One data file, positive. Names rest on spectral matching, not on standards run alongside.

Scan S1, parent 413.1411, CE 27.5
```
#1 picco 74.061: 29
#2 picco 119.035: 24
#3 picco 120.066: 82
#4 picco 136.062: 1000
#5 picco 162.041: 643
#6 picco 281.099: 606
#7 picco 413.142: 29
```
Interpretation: Putatively N6-Threonylcarbamoyladenosine (C15H20N6O8, [M+H]+): CC(O)C(NC(=O)Nc1ncnc2c1ncn2C1OC(CO)C(O)C1O)C(=O)O.
Annotated peaks: 74.061 C3H8NO+; 119.035 C5H3N4+; 120.066 C4H10NO3+ (*NC(C(=O)O)C(C)O); 136.062 C5H6N5+ protonated adenine; 162.041 C6H4N5O+; 281.099 C10H13N6O4+ (*n1cnc2c(NC(=O)NC(C(=O)O)C(C)O)ncnc21); 413.142 C15H21N6O8+ precursor

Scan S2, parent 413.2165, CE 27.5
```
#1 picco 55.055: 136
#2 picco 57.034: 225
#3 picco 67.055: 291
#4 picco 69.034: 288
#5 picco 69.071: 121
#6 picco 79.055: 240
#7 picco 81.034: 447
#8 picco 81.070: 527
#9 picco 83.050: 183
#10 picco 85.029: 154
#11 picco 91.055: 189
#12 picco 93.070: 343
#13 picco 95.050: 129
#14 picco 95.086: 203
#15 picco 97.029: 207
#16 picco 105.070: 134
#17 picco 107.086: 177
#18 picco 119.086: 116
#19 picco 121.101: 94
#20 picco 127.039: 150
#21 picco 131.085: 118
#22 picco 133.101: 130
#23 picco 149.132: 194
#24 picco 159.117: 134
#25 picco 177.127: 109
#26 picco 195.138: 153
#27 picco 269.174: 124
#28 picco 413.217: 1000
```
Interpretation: Composition C21H33O8+; not identified further.
Annotated peaks: 55.055 C4H7+; 57.034 C3H5O+; 67.055 C5H7+; 69.034 C4H5O+; 69.071 C5H9+; 79.055 C6H7+; 81.034 C5H5O+; 81.070 C6H9+; 83.050 C5H7O+; 85.029 C4H5O2+; 91.055 C7H7+; 93.070 C7H9+; 95.050 C6H7O+; 95.086 C7H11+; 97.029 C5H5O2+; 105.070 C8H9+; 107.086 C8H11+; 119.086 C9H11+; 121.101 C9H13+; 127.039 C6H7O3+; 131.085 C10H11+; 133.101 C10H13+; 149.132 C11H17+; 159.117 C12H15+; 177.127 C12H17O+; 195.138 C12H19O2+; 269.174 C15H25O4+; 413.217 C21H33O8+ precursor

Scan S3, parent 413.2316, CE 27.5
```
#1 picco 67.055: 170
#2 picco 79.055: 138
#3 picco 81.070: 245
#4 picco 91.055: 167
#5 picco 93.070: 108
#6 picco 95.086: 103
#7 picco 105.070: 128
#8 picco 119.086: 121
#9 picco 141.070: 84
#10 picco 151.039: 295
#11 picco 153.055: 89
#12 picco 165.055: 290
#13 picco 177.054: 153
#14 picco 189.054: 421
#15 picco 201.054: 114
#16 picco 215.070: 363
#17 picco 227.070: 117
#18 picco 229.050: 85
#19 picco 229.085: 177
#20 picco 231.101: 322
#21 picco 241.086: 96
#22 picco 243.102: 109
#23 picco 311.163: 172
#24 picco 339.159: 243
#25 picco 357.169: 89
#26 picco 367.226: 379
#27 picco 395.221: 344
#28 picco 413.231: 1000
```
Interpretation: Composition C25H33O5+; not identified further.
Annotated peaks: 67.055 C5H7+; 79.055 C6H7+; 81.070 C6H9+; 91.055 C7H7+; 93.070 C7H9+; 95.086 C7H11+; 105.070 C8H9+; 119.086 C9H11+; 141.070 C11H9+; 151.039 C8H7O3+; 153.055 C8H9O3+; 165.055 C9H9O3+; 177.054 C10H9O3+; 189.054 C11H9O3+; 201.054 C12H9O3+; 215.070 C13H11O3+; 227.070 C14H11O3+; 229.050 C13H9O4+; 229.085 C14H13O3+; 231.101 C14H15O3+; 241.086 C15H13O3+; 243.102 C15H15O3+; 311.163 C20H23O3+; 339.159 C21H23O4+; 357.169 C21H25O5+; 367.226 C24H31O3+; 395.221 C25H31O4+; 413.231 C25H33O5+ precursor

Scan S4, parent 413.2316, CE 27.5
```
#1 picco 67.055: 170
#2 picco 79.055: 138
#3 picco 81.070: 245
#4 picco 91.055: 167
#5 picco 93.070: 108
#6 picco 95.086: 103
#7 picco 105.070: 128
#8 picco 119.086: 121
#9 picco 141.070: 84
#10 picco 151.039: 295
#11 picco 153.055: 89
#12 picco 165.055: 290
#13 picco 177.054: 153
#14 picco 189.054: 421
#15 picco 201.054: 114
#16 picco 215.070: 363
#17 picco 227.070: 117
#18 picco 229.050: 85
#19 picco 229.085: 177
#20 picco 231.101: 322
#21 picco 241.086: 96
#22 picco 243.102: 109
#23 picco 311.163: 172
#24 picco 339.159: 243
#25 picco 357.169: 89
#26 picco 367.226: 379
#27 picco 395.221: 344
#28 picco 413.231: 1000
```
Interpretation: Composition C25H33O5+; not identified further.
Annotated peaks: 67.055 C5H7+; 79.055 C6H7+; 81.070 C6H9+; 91.055 C7H7+; 93.070 C7H9+; 95.086 C7H11+; 105.070 C8H9+; 119.086 C9H11+; 141.070 C11H9+; 151.039 C8H7O3+; 153.055 C8H9O3+; 165.055 C9H9O3+; 177.054 C10H9O3+; 189.054 C11H9O3+; 201.054 C12H9O3+; 215.070 C13H11O3+; 227.070 C14H11O3+; 229.050 C13H9O4+; 229.085 C14H13O3+; 231.101 C14H15O3+; 241.086 C15H13O3+; 243.102 C15H15O3+; 311.163 C20H23O3+; 339.159 C21H23O4+; 357.169 C21H25O5+; 367.226 C24H31O3+; 395.221 C25H31O4+; 413.231 C25H33O5+ precursor

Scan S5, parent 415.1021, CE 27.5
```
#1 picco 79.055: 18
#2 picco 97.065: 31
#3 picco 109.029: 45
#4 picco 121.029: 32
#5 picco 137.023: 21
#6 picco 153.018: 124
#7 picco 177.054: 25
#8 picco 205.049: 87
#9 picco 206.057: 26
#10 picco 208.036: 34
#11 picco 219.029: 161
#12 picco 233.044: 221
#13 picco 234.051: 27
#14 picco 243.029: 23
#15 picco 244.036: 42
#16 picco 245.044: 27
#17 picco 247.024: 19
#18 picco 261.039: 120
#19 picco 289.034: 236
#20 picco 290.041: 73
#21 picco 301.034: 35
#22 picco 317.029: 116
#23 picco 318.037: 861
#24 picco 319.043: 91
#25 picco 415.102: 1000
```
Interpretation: Tentative composition C21H19O9+.
Annotated peaks: 109.029 C6H5O2+; 153.018 C7H5O4+; 205.049 C11H9O4+; 219.029 C11H7O5+; 233.044 C12H9O5+; 261.039 C13H9O6+; 289.034 C14H9O7+; 301.034 C15H9O7+; 317.029 C15H9O8+; 318.037 C15H10O8+•; 415.102 C21H19O9+ precursor
